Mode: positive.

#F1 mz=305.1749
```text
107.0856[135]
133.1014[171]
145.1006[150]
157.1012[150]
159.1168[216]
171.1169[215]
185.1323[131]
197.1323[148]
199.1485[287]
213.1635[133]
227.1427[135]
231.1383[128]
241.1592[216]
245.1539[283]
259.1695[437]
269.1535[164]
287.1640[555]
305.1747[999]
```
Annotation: Ion formula C18H25O4+; adduct and structure open. (p = 1.00). Retention 8.0 min.
Annotated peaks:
- m/z 107.0856 C8H11+
- m/z 133.1014 C10H13+
- m/z 145.1006 C11H13+
- m/z 157.1012 C12H13+
- m/z 159.1168 C12H15+
- m/z 171.1169 C13H15+
- m/z 185.1323 C14H17+
- m/z 197.1323 C15H17+
- m/z 199.1485 C15H19+
- m/z 213.1635 C16H21+ (C2H4O4 lost)
- m/z 227.1427 C16H19O+ (C2H6O3 lost)
- m/z 231.1383 C15H19O2+ (C3H6O2 lost)
- m/z 241.1592 C17H21O+ (CH2O2 + H2O lost)
- m/z 245.1539 C16H21O2+ (C2H4O2 lost)
- m/z 259.1695 C17H23O2+ (CH2O2 lost)
- m/z 269.1535 C18H21O2+ (2 H2O lost)
- m/z 287.1640 C18H23O3+ (H2O lost)
- m/z 305.1747 C18H25O4+ (precursor)

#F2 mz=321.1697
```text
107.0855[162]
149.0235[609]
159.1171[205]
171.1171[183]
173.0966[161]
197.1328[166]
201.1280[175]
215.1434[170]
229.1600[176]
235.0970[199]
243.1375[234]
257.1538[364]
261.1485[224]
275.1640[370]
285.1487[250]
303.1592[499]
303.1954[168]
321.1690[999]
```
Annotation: Likely formula C18H24O5 ([M+H]+, ion C18H25O5+). (p = 0.88). Retention 8.0 min.
Annotated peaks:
- m/z 107.0855 C8H11+
- m/z 149.0235 C8H5O3+
- m/z 159.1171 C12H15+
- m/z 171.1171 C13H15+
- m/z 173.0966 C12H13O+
- m/z 197.1328 C15H17+
- m/z 201.1280 C14H17O+
- m/z 215.1434 C15H19O+
- m/z 235.0970 C13H15O4+ (C5H10O lost)
- m/z 243.1375 C16H19O2+ (C2H6O3 lost)
- m/z 257.1538 C17H21O2+ (CH2O2 + H2O lost)
- m/z 261.1485 C16H21O3+ (C2H4O2 lost)
- m/z 275.1640 C17H23O3+ (CH2O2 lost)
- m/z 285.1487 C18H21O3+ (2 H2O lost)
- m/z 303.1592 C18H23O4+ (H2O lost)
- m/z 321.1690 C18H25O5+ (precursor)

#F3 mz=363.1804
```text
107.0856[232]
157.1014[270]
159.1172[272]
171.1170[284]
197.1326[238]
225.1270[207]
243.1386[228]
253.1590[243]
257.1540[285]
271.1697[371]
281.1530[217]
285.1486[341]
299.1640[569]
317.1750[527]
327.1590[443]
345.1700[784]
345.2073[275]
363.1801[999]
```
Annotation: Ion formula C20H27O6+; adduct and structure open. (p = 1.00). Retention 8.0 min.
Annotated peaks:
- m/z 107.0856 C8H11+
- m/z 157.1014 C12H13+
- m/z 159.1172 C12H15+
- m/z 171.1170 C13H15+
- m/z 197.1326 C15H17+
- m/z 225.1270 C16H17O+
- m/z 243.1386 C16H19O2+
- m/z 253.1590 C18H21O+
- m/z 257.1540 C17H21O2+
- m/z 271.1697 C18H23O2+ (C2H4O4 lost)
- m/z 281.1530 C19H21O2+ (CH6O4 lost)
- m/z 285.1486 C18H21O3+ (C2H6O3 lost)
- m/z 299.1640 C19H23O3+ (CH2O2 + H2O lost)
- m/z 317.1750 C19H25O4+ (CH2O2 lost)
- m/z 327.1590 C20H23O4+ (2 H2O lost)
- m/z 345.1700 C20H25O5+ (H2O lost)
- m/z 363.1801 C20H27O6+ (precursor)

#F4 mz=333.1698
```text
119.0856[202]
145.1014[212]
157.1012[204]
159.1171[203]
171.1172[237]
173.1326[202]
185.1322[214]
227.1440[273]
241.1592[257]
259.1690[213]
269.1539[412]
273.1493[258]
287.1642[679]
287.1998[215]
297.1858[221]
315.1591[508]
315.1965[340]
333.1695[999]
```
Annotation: Ion formula C19H25O5+; adduct and structure open. (p = 1.00). Retention 8.1 min.
Annotated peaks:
- m/z 119.0856 C9H11+
- m/z 145.1014 C11H13+
- m/z 157.1012 C12H13+
- m/z 159.1171 C12H15+
- m/z 171.1172 C13H15+
- m/z 173.1326 C13H17+
- m/z 185.1322 C14H17+
- m/z 227.1440 C16H19O+
- m/z 241.1592 C17H21O+ (C2H4O4 lost)
- m/z 259.1690 C17H23O2+ (C2H2O3 lost)
- m/z 269.1539 C18H21O2+ (CH2O2 + H2O lost)
- m/z 273.1493 C17H21O3+ (C2H4O2 lost)
- m/z 287.1642 C18H23O3+ (CH2O2 lost)
- m/z 315.1591 C19H23O4+ (H2O lost)
- m/z 333.1695 C19H25O5+ (precursor)

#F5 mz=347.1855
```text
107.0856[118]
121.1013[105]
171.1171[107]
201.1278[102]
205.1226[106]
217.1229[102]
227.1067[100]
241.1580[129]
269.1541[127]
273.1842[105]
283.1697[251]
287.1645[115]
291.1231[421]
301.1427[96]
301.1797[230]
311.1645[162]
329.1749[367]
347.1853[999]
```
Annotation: Ion formula C20H27O5+; adduct and structure open. (p = 1.00). Retention 8.1 min.
Annotated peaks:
- m/z 107.0856 C8H11+
- m/z 121.1013 C9H13+
- m/z 171.1171 C13H15+
- m/z 201.1278 C14H17O+
- m/z 205.1226 C13H17O2+
- m/z 217.1229 C14H17O2+
- m/z 227.1067 C15H15O2+
- m/z 241.1580 C17H21O+
- m/z 269.1541 C18H21O2+ (C2H6O3 lost)
- m/z 273.1842 C18H25O2+ (C2H2O3 lost)
- m/z 283.1697 C19H23O2+ (CH2O2 + H2O lost)
- m/z 287.1645 C18H23O3+ (C2H4O2 lost)
- m/z 291.1231 C16H19O5+ (C4H8 lost)
- m/z 301.1427 C18H21O4+ (C2H6O lost)
- m/z 301.1797 C19H25O3+ (CH2O2 lost)
- m/z 311.1645 C20H23O3+ (2 H2O lost)
- m/z 329.1749 C20H25O4+ (H2O lost)
- m/z 347.1853 C20H27O5+ (precursor)

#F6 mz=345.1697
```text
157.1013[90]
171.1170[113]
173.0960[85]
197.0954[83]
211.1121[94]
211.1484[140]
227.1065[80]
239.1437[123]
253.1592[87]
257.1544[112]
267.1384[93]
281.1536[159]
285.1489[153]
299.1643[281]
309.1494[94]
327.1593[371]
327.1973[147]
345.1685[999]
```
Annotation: Ion formula C20H25O5+; adduct and structure open. (p = 1.00). Retention 8.1 min.
Annotated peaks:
- m/z 157.1013 C12H13+
- m/z 171.1170 C13H15+
- m/z 173.0960 C12H13O+
- m/z 197.0954 C14H13O+
- m/z 211.1121 C15H15O+
- m/z 211.1484 C16H19+
- m/z 227.1065 C15H15O2+
- m/z 239.1437 C17H19O+
- m/z 253.1592 C18H21O+ (C2H4O4 lost)
- m/z 257.1544 C17H21O2+ (C3H4O3 lost)
- m/z 267.1384 C18H19O2+ (C2H6O3 lost)
- m/z 281.1536 C19H21O2+ (CH2O2 + H2O lost)
- m/z 285.1489 C18H21O3+ (C2H4O2 lost)
- m/z 299.1643 C19H23O3+ (CH2O2 lost)
- m/z 309.1494 C20H21O3+ (2 H2O lost)
- m/z 327.1593 C20H23O4+ (H2O lost)
- m/z 345.1685 C20H25O5+ (precursor)

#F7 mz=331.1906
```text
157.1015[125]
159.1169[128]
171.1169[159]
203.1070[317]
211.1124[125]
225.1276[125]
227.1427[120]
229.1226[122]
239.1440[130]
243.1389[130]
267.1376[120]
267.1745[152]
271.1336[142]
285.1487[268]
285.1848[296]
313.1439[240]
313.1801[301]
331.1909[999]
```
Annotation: Ion formula C20H27O4+; adduct and structure open. (p = 1.00). Retention 8.1 min.
Annotated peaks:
- m/z 157.1015 C12H13+
- m/z 159.1169 C12H15+
- m/z 171.1169 C13H15+
- m/z 203.1070 C13H15O2+
- m/z 211.1124 C15H15O+
- m/z 225.1276 C16H17O+
- m/z 227.1427 C16H19O+
- m/z 229.1226 C15H17O2+
- m/z 239.1440 C17H19O+ (C3H8O3 lost)
- m/z 243.1389 C16H19O2+ (C4H8O2 lost)
- m/z 267.1376 C18H19O2+ (C2H8O2 lost)
- m/z 267.1745 C19H23O+ (CH2O2 + H2O lost)
- m/z 271.1336 C17H19O3+ (C3H8O lost)
- m/z 285.1487 C18H21O3+ (C2H6O lost)
- m/z 285.1848 C19H25O2+ (CH2O2 lost)
- m/z 313.1801 C20H25O3+ (H2O lost)
- m/z 331.1909 C20H27O4+ (precursor)

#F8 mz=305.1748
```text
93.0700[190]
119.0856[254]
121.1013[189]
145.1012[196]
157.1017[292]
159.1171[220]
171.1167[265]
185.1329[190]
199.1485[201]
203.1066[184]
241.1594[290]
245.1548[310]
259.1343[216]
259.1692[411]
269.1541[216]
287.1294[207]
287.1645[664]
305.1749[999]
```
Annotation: Ion formula C18H25O4+; adduct and structure open. (p = 1.00). Retention 8.1 min.
Annotated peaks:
- m/z 93.0700 C7H9+
- m/z 119.0856 C9H11+
- m/z 121.1013 C9H13+
- m/z 145.1012 C11H13+
- m/z 157.1017 C12H13+
- m/z 159.1171 C12H15+
- m/z 171.1167 C13H15+
- m/z 185.1329 C14H17+
- m/z 199.1485 C15H19+
- m/z 203.1066 C13H15O2+
- m/z 241.1594 C17H21O+ (CH2O2 + H2O lost)
- m/z 259.1692 C17H23O2+ (CH2O2 lost)
- m/z 269.1541 C18H21O2+ (2 H2O lost)
- m/z 287.1645 C18H23O3+ (H2O lost)
- m/z 305.1749 C18H25O4+ (precursor)

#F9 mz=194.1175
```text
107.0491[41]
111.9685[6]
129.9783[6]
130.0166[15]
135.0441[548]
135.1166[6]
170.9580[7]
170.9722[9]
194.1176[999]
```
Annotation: Ion formula C11H16NO2+; adduct and structure open. (p = 0.99). Retention 8.1 min.
Annotated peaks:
- m/z 107.0491 C7H7O+ (C4H9NO lost)
- m/z 135.0441 C8H7O2+ (C3H9N lost)
- m/z 194.1176 C11H16NO2+ (precursor)

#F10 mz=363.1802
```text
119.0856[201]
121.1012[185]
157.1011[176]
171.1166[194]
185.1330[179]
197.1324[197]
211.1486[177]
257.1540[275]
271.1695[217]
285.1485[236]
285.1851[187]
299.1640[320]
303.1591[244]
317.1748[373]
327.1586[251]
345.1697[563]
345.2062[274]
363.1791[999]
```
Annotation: Likely formula C20H26O6 ([M+H]+, ion C20H27O6+). (p = 0.90). Retention 8.1 min.
Annotated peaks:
- m/z 119.0856 C9H11+
- m/z 121.1012 C9H13+
- m/z 157.1011 C12H13+
- m/z 171.1166 C13H15+
- m/z 185.1330 C14H17+
- m/z 197.1324 C15H17+
- m/z 211.1486 C16H19+
- m/z 257.1540 C17H21O2+
- m/z 271.1695 C18H23O2+ (C2H4O4 lost)
- m/z 285.1485 C18H21O3+ (C2H6O3 lost)
- m/z 285.1851 C19H25O2+ (CH2O4 lost)
- m/z 299.1640 C19H23O3+ (CH2O2 + H2O lost)
- m/z 303.1591 C18H23O4+ (C2H4O2 lost)
- m/z 317.1748 C19H25O4+ (CH2O2 lost)
- m/z 327.1586 C20H23O4+ (2 H2O lost)
- m/z 345.1697 C20H25O5+ (H2O lost)
- m/z 363.1791 C20H27O6+ (precursor)

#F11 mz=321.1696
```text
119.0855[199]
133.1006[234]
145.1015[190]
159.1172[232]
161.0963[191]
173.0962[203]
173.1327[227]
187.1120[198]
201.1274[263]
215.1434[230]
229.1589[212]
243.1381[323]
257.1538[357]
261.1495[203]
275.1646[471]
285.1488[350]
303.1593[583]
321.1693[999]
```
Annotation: Likely formula C18H24O5 ([M+H]+, ion C18H25O5+). (p = 0.88). Retention 8.1 min.
Annotated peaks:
- m/z 119.0855 C9H11+
- m/z 133.1006 C10H13+
- m/z 145.1015 C11H13+
- m/z 159.1172 C12H15+
- m/z 161.0963 C11H13O+
- m/z 173.0962 C12H13O+
- m/z 173.1327 C13H17+
- m/z 187.1120 C13H15O+
- m/z 201.1274 C14H17O+
- m/z 215.1434 C15H19O+
- m/z 229.1589 C16H21O+ (C2H4O4 lost)
- m/z 243.1381 C16H19O2+ (C2H6O3 lost)
- m/z 257.1538 C17H21O2+ (CH2O2 + H2O lost)
- m/z 261.1495 C16H21O3+ (C2H4O2 lost)
- m/z 275.1646 C17H23O3+ (CH2O2 lost)
- m/z 285.1488 C18H21O3+ (2 H2O lost)
- m/z 303.1593 C18H23O4+ (H2O lost)
- m/z 321.1693 C18H25O5+ (precursor)

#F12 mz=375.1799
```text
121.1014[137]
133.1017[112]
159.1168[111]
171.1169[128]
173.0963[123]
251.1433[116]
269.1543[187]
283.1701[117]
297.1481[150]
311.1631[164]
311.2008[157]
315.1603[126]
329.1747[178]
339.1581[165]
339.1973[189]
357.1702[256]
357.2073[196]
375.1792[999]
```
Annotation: Ion formula C21H27O6+; adduct and structure open. (p = 1.00). Retention 8.2 min.
Annotated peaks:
- m/z 121.1014 C9H13+
- m/z 133.1017 C10H13+
- m/z 159.1168 C12H15+
- m/z 171.1169 C13H15+
- m/z 173.0963 C12H13O+
- m/z 251.1433 C18H19O+
- m/z 269.1543 C18H21O2+
- m/z 283.1701 C19H23O2+ (C2H4O4 lost)
- m/z 297.1481 C19H21O3+ (C2H6O3 lost)
- m/z 315.1603 C19H23O4+ (C2H4O2 lost)
- m/z 329.1747 C20H25O4+ (CH2O2 lost)
- m/z 357.1702 C21H25O5+ (H2O lost)
- m/z 375.1792 C21H27O6+ (precursor)

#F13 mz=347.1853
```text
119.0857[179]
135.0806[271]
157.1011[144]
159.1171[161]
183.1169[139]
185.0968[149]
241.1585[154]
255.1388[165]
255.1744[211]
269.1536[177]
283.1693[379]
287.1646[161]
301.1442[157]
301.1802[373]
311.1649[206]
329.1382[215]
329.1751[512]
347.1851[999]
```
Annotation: Ion formula C20H27O5+; adduct and structure open. (p = 0.99). Retention 8.2 min.
Annotated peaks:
- m/z 119.0857 C9H11+
- m/z 135.0806 C9H11O+
- m/z 157.1011 C12H13+
- m/z 159.1171 C12H15+
- m/z 183.1169 C14H15+
- m/z 185.0968 C13H13O+
- m/z 241.1585 C17H21O+
- m/z 255.1388 C17H19O2+ (C3H8O3 lost)
- m/z 255.1744 C18H23O+ (C2H4O4 lost)
- m/z 269.1536 C18H21O2+ (C2H6O3 lost)
- m/z 283.1693 C19H23O2+ (CH2O2 + H2O lost)
- m/z 287.1646 C18H23O3+ (C2H4O2 lost)
- m/z 301.1442 C18H21O4+ (C2H6O lost)
- m/z 301.1802 C19H25O3+ (CH2O2 lost)
- m/z 311.1649 C20H23O3+ (2 H2O lost)
- m/z 329.1751 C20H25O4+ (H2O lost)
- m/z 347.1851 C20H27O5+ (precursor)

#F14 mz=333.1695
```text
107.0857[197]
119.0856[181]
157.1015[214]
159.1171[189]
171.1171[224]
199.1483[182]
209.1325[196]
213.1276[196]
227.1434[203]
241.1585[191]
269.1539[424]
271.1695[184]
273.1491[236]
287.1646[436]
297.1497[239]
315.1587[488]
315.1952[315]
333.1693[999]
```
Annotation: Ion formula C19H25O5+; adduct and structure open. (p = 1.00). Retention 8.2 min.
Annotated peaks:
- m/z 107.0857 C8H11+
- m/z 119.0856 C9H11+
- m/z 157.1015 C12H13+
- m/z 159.1171 C12H15+
- m/z 171.1171 C13H15+
- m/z 199.1483 C15H19+
- m/z 209.1325 C16H17+
- m/z 213.1276 C15H17O+
- m/z 227.1434 C16H19O+
- m/z 241.1585 C17H21O+ (C2H4O4 lost)
- m/z 269.1539 C18H21O2+ (CH2O2 + H2O lost)
- m/z 271.1695 C18H23O2+ (CH2O3 lost)
- m/z 273.1491 C17H21O3+ (C2H4O2 lost)
- m/z 287.1646 C18H23O3+ (CH2O2 lost)
- m/z 315.1587 C19H23O4+ (H2O lost)
- m/z 333.1693 C19H25O5+ (precursor)

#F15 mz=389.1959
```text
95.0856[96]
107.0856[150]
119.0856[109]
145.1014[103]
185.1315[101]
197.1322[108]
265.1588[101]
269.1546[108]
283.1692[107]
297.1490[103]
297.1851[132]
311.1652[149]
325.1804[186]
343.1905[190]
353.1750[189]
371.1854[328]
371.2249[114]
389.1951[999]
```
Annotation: Ion formula C22H29O6+; adduct and structure open. (p = 1.00). Retention 8.2 min.
Annotated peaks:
- m/z 95.0856 C7H11+
- m/z 107.0856 C8H11+
- m/z 119.0856 C9H11+
- m/z 145.1014 C11H13+
- m/z 197.1322 C15H17+
- m/z 265.1588 C19H21O+
- m/z 269.1546 C18H21O2+
- m/z 283.1692 C19H23O2+
- m/z 297.1490 C19H21O3+ (C3H8O3 lost)
- m/z 297.1851 C20H25O2+ (C2H4O4 lost)
- m/z 311.1652 C20H23O3+ (C2H6O3 lost)
- m/z 325.1804 C21H25O3+ (CH2O2 + H2O lost)
- m/z 343.1905 C21H27O4+ (CH2O2 lost)
- m/z 353.1750 C22H25O4+ (2 H2O lost)
- m/z 371.1854 C22H27O5+ (H2O lost)
- m/z 389.1951 C22H29O6+ (precursor)

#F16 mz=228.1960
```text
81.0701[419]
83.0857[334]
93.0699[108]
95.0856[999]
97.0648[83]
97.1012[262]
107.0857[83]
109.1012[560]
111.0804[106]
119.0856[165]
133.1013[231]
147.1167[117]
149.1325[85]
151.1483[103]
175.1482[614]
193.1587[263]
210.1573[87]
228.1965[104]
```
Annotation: Ion formula C13H26NO2+; adduct and structure open. Class: Fatty Acyls. (p = 1.00). Retention 8.2 min.
Annotated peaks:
- m/z 81.0701 C6H9+
- m/z 83.0857 C6H11+
- m/z 93.0699 C7H9+
- m/z 95.0856 C7H11+
- m/z 97.0648 C6H9O+
- m/z 97.1012 C7H13+
- m/z 107.0857 C8H11+
- m/z 109.1012 C8H13+
- m/z 111.0804 C7H11O+
- m/z 119.0856 C9H11+
- m/z 133.1013 C10H13+ (C3H13NO2 lost)
- m/z 147.1167 C11H15+ (C2H11NO2 lost)
- m/z 149.1325 C11H17+ (C2H9NO2 lost)
- m/z 151.1483 C11H19+ (C2H7NO2 lost)
- m/z 175.1482 C13H19+ (2 H2O + NH3 lost)
- m/z 193.1587 C13H21O+ (H2O + NH3 lost)
- m/z 228.1965 C13H26NO2+ (precursor)

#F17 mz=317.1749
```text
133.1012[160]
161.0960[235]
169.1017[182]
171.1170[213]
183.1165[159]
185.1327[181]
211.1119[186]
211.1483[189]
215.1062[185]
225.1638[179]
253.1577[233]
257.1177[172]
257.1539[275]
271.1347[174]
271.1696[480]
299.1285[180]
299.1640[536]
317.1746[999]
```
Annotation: Ion formula C19H25O4+; adduct and structure open. (p = 1.00). Retention 8.2 min.
Annotated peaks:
- m/z 133.1012 C10H13+
- m/z 161.0960 C11H13O+
- m/z 169.1017 C13H13+
- m/z 171.1170 C13H15+
- m/z 183.1165 C14H15+
- m/z 185.1327 C14H17+
- m/z 211.1119 C15H15O+
- m/z 211.1483 C16H19+
- m/z 215.1062 C14H15O2+
- m/z 225.1638 C17H21+ (C2H4O4 lost)
- m/z 257.1177 C16H17O3+ (C3H8O lost)
- m/z 257.1539 C17H21O2+ (C2H4O2 lost)
- m/z 271.1696 C18H23O2+ (CH2O2 lost)
- m/z 299.1640 C19H23O3+ (H2O lost)
- m/z 317.1746 C19H25O4+ (precursor)

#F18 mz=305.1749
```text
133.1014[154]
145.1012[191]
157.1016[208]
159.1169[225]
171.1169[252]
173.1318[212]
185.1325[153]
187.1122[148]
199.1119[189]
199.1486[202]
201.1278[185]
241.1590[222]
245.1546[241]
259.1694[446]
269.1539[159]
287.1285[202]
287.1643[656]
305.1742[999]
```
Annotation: Ion formula C18H25O4+; adduct and structure open. (p = 1.00). Retention 8.2 min.
Annotated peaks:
- m/z 133.1014 C10H13+
- m/z 145.1012 C11H13+
- m/z 157.1016 C12H13+
- m/z 159.1169 C12H15+
- m/z 171.1169 C13H15+
- m/z 173.1318 C13H17+
- m/z 185.1325 C14H17+
- m/z 187.1122 C13H15O+
- m/z 199.1119 C14H15O+
- m/z 199.1486 C15H19+
- m/z 201.1278 C14H17O+
- m/z 241.1590 C17H21O+ (CH2O2 + H2O lost)
- m/z 245.1546 C16H21O2+ (C2H4O2 lost)
- m/z 259.1694 C17H23O2+ (CH2O2 lost)
- m/z 269.1539 C18H21O2+ (2 H2O lost)
- m/z 287.1643 C18H23O3+ (H2O lost)
- m/z 305.1742 C18H25O4+ (precursor)

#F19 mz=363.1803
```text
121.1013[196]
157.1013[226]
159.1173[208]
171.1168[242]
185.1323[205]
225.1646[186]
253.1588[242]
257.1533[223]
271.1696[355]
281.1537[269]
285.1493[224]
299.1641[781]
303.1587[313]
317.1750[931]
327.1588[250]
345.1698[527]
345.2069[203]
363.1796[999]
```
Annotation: Likely formula C20H26O6 ([M+H]+, ion C20H27O6+). (p = 0.90). Retention 8.2 min.
Annotated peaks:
- m/z 121.1013 C9H13+
- m/z 157.1013 C12H13+
- m/z 159.1173 C12H15+
- m/z 171.1168 C13H15+
- m/z 185.1323 C14H17+
- m/z 225.1646 C17H21+
- m/z 253.1588 C18H21O+
- m/z 257.1533 C17H21O2+
- m/z 271.1696 C18H23O2+ (C2H4O4 lost)
- m/z 281.1537 C19H21O2+ (CH6O4 lost)
- m/z 285.1493 C18H21O3+ (C2H6O3 lost)
- m/z 299.1641 C19H23O3+ (CH2O2 + H2O lost)
- m/z 303.1587 C18H23O4+ (C2H4O2 lost)
- m/z 317.1750 C19H25O4+ (CH2O2 lost)
- m/z 327.1588 C20H23O4+ (2 H2O lost)
- m/z 345.1698 C20H25O5+ (H2O lost)
- m/z 363.1796 C20H27O6+ (precursor)

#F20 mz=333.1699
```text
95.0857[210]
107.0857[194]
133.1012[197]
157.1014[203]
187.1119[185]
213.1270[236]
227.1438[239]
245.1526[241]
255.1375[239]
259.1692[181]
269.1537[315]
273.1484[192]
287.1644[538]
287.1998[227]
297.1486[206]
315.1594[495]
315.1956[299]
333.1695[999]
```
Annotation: Ion formula C19H25O5+; adduct and structure open. (p = 1.00). Retention 8.3 min.
Annotated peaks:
- m/z 95.0857 C7H11+
- m/z 107.0857 C8H11+
- m/z 133.1012 C10H13+
- m/z 157.1014 C12H13+
- m/z 187.1119 C13H15O+
- m/z 213.1270 C15H17O+
- m/z 227.1438 C16H19O+
- m/z 255.1375 C17H19O2+ (C2H6O3 lost)
- m/z 259.1692 C17H23O2+ (C2H2O3 lost)
- m/z 269.1537 C18H21O2+ (CH2O2 + H2O lost)
- m/z 273.1484 C17H21O3+ (C2H4O2 lost)
- m/z 287.1644 C18H23O3+ (CH2O2 lost)
- m/z 297.1486 C19H21O3+ (2 H2O lost)
- m/z 315.1594 C19H23O4+ (H2O lost)
- m/z 333.1695 C19H25O5+ (precursor)

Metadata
Source given for the study: environmental samples
Mass spectrometer: Q Exactive
Preparation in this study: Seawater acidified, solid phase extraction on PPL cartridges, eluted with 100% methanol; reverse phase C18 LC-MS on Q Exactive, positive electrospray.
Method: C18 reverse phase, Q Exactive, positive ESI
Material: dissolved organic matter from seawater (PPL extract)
Extract: solid phase extraction (PPL), methanol
Dataset: Lab ETNP 2017 and 2018
MassIVE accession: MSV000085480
